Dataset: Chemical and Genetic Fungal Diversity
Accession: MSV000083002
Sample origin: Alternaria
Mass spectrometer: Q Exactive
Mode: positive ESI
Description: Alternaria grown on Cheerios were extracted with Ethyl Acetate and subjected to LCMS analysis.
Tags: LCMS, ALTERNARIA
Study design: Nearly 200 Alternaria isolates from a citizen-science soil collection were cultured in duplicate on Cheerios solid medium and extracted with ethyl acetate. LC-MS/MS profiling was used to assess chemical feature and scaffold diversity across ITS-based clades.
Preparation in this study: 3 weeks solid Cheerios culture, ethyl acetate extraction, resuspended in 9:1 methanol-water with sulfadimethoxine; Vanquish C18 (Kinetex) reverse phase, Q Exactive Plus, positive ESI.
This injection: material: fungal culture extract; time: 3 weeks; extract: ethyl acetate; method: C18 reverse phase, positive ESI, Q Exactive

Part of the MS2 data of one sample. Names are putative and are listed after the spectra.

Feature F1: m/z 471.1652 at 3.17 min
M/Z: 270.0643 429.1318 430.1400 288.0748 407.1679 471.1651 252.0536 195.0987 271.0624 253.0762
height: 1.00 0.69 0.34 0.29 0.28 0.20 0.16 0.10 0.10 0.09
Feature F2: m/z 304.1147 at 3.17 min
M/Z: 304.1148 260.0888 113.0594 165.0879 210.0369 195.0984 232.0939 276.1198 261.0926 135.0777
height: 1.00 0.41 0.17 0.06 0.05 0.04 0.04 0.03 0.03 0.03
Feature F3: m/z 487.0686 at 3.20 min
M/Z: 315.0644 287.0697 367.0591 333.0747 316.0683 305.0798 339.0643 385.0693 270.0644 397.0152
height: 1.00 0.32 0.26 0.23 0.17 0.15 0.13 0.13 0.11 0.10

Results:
F1 (471.1652): No confident match or formula.
F2 (304.1147): Likely formula C14H19NO5 ([M+Na]+, ion C14H19NNaO5+).
Peak assignments: 113.0594: C6H9O2+; 135.0777: C7H12NaO+; 165.0879: C8H14NaO2+; 195.0984: C9H16NaO3+; 210.0369: C7H9NNaO5+ (C7H10 lost); 232.0939: C11H15NNaO3+ (C3H4O2 lost); 260.0888: C12H15NNaO4+ (C2H4O lost); 276.1198: C13H19NNaO4+ (CO lost); 304.1148: C14H19NNaO5+ precursor
F3 (487.0686): Unassigned.
